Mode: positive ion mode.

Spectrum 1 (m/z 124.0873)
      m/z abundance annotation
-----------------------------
  81.0704        15
  83.0606        47 C4H7N2+
  84.0444        29
 124.0873       999 C6H10N3+ (precursor)
The ion is C6H10N3+. (p = 0.90). tR 6.5 min.

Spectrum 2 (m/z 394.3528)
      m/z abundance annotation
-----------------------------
  57.0703        34
  71.0859        31
  89.0598       999
  90.0631        27
 107.0705        85 C4H11O3+
 133.0863       549
 151.0967        91 C6H15O4+
 177.1122        76
 195.1232       506 C8H19O5+
 196.1271        23
Likely formula C21H44O5 ([M+NH4]+, ion C21H48NO5+). (p = 0.98). tR 6.7 min.
Structure candidates for C21H44O5 [M+NH4]+, most likely first: 2-[2-[2-(2-tridecoxyethoxy)ethoxy]ethoxy]ethanol, CCCCCCCCCCCCCOCCOCCOCCOCCO (0.13); 2-[2-[2-(2-tridecan-7-yloxyethoxy)ethoxy]ethoxy]ethanol, CCCCCCC(CCCCCC)OCCOCCOCCOCCO (0.06); CCCCCCCCCCCC(C)OCCOCCOCCOCCO (in silico) (0.04); none of these (0.77)

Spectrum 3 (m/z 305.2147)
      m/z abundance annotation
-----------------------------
  55.0184       208  C3H3O+
  57.0704       448   C4H9+
  65.0059        68  CH5OS+
  71.0859       435  C5H11+
  73.0288       999 C3H5O2+
  85.1014       298  C6H13+
 119.0165       637 C4H7O2S+
 137.0271        71 C4H9O3S+
 186.0471        25
Likely formula C16H32O3S ([M+H]+, ion C16H33O3S+). (p = 0.98). tR 6.2 min.
Structure candidates for C16H32O3S [M+H]+, most likely first: CCCCCCCCCCCCOC(=O)CC[S+](C)[O-] (in silico) (0.16); none of these (0.84)

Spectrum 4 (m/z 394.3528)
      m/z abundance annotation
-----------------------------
  89.0598       999
  90.0632        75
 107.0704        79 C4H11O3+
 119.0164       189
 120.9955       117
 133.0863       548
 151.0965        97 C6H15O4+
 177.1127        78
 195.1232       360 C8H19O5+
 196.1264        76
Likely formula C21H44O5 ([M+NH4]+, ion C21H48NO5+). (p = 0.96). tR 6.8 min.
Structure candidates for C21H44O5 [M+NH4]+, most likely first: 2-[2-[2-(2-tridecoxyethoxy)ethoxy]ethoxy]ethanol, CCCCCCCCCCCCCOCCOCCOCCOCCO (0.13); 2-[2-[2-(2-tridecan-7-yloxyethoxy)ethoxy]ethoxy]ethanol, CCCCCCC(CCCCCC)OCCOCCOCCOCCO (0.06); CCCCCCCCCCCC(C)OCCOCCOCCOCCO (in silico) (0.04); none of these (0.77)

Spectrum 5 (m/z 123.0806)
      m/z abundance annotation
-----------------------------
  66.9946        16
  79.0182        53  C5H3O+
  81.0700        34   C6H9+
  86.0918        19
  95.0854        27  C7H11+
 104.9962        22
 123.0807       999 C8H11O+ (precursor)
The ion is C8H11O+. May be an in-source fragment. (p = 0.99). tR 6.5 min.

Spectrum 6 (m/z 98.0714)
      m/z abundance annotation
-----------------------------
  54.0345       168  C3H4N+
  57.0453       292 C2H5N2+
  71.0607        33
  81.0450       871 C4H5N2+
  98.0715       999 C4H8N3+ (precursor)
The ion is C4H8N3+. (p = 1.00). tR 7.5 min.

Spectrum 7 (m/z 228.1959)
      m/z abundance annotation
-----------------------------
  67.0546       146   C5H7+
  69.0702       179   C5H9+
  81.0701       491   C6H9+
  83.0858       453  C6H11+
  95.0856       999  C7H11+
  97.1013       291  C7H13+
 109.1012       650  C8H13+
 133.1012       176 C10H13+
 175.1485       710 C13H19+
 193.1597       176 C13H21O+
The ion is C13H26NO2+. (p = 1.00). tR 7.5 min.

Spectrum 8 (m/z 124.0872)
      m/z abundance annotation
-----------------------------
  81.0703        11
  83.0606        37 C4H7N2+
  84.0445        31
 107.0604        18 C6H7N2+
 124.0873       999 C6H10N3+ (precursor)
The ion is C6H10N3+. (p = 1.00). tR 6.4 min.

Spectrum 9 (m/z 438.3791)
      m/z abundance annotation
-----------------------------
  71.0858        25
  89.0599       999
  90.0632        28
 133.0863       748
 134.0899        30
 151.0971        62 C6H15O4+
 177.1124        66
 195.1230        46 C8H19O5+
 239.1491       215 C10H23O6+
Likely formula C23H48O6 ([M+NH4]+, ion C23H52NO6+). (p = 0.90). tR 6.7 min.
Structure candidates for C23H48O6 [M+NH4]+, most likely first: 2-[2-[2-[2-(2-tridecoxyethoxy)ethoxy]ethoxy]ethoxy]ethanol, CCCCCCCCCCCCCOCCOCCOCCOCCOCCO (0.13); CCCCCCCCCCCC(C)OCCOCCOCCOCCOCCO (in silico) (0.08); CCCCCCCC(CCCCC)OCCOCCOCCOCCOCCO (0.03); none of these (0.76)

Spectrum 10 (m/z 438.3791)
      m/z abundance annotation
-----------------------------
  89.0598       999
  90.0632        77
 133.0863       664
 134.0896        91
 151.0967        59 C6H15O4+
 175.0426        23
 177.1126        84
 195.1235        37
 239.1492       175 C10H23O6+
 240.1532        29
Likely formula C23H48O6 ([M+NH4]+, ion C23H52NO6+). (p = 0.90). tR 6.8 min.
Structure candidates for C23H48O6 [M+NH4]+, most likely first: 2-[2-[2-[2-(2-tridecoxyethoxy)ethoxy]ethoxy]ethoxy]ethanol, CCCCCCCCCCCCCOCCOCCOCCOCCOCCO (0.13); CCCCCCCCCCCC(C)OCCOCCOCCOCCOCCO (in silico) (0.08); CCCCCCCC(CCCCC)OCCOCCOCCOCCOCCO (0.03); none of these (0.76)

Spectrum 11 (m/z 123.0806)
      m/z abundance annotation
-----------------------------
  56.9654        18
  79.0180        28  C5H3O+
  79.0546        22   C6H7+
  81.0700        17   C6H9+
  95.0857        31  C7H11+
 123.0808       999 C8H11O+ (precursor)
Likely formula C8H10O ([M+H]+, ion C8H11O+). (p = 0.90). tR 6.2 min.
Structure candidates for C8H10O [M+H]+, most likely first: dispiro[2.0.24.13]heptane-7-carbaldehyde, O=CC1C2(CC2)C12CC2 (0.15); 6-methylbicyclo[2.2.1]hept-5-en-2-one, CC1=CC2CC(=O)C1C2 (0.05); 2-methylidenehepta-3,5-dienal, C=C(C=O)C=CC=CC (0.04); none of these (0.76)

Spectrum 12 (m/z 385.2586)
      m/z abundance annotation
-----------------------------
  81.0700        30
 109.0650       630  C7H9O+
 125.0604        22
 137.0602       114 C8H9O2+
 153.0549        98 C8H9O3+
 155.0711        25
 171.0656        42 C8H11O4+
 181.0499       999 C9H9O4+
 182.0531        46
 199.0606        31
Likely formula C21H36O6 ([M+H]+, ion C21H37O6+). (p = 0.97). tR 7.1 min.
Structure candidates for C21H36O6 [M+H]+, most likely first: tributyl cyclohexane-1,2,3-tricarboxylate, CCCCOC(=O)C1CCCC(C(=O)OCCCC)C1C(=O)OCCCC (0.22); tributyl cyclohexane-1,2,4-tricarboxylate, CCCCOC(=O)C1CCC(C(=O)OCCCC)C(C(=O)OCCCC)C1 (0.15); tris(2-methylpropyl) cyclohexane-1,2,3-tricarboxylate, CC(C)COC(=O)C1CCCC(C(=O)OCC(C)C)C1C(=O)OCC(C)C (0.09); tributyl cyclohexane-1,3,5-tricarboxylate, CCCCOC(=O)C1CC(C(=O)OCCCC)CC(C(=O)OCCCC)C1 (0.06); tris(2-methylpropyl) cyclohexane-1,2,4-tricarboxylate, CC(C)COC(=O)C1CCC(C(=O)OCC(C)C)C(C(=O)OCC(C)C)C1 (0.06); none of these (0.42)

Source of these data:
Sample origin: Homo sapiens
MS platform: Q Exactive
Preparation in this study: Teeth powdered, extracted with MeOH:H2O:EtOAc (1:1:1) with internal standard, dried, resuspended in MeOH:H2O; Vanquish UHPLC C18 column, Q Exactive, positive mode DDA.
Treatment: no bleaching (control)
Material: tooth crown (enamel and dentin)
Method: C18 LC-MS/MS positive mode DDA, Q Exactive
Title: phase 3 300 human teeth samples
Repository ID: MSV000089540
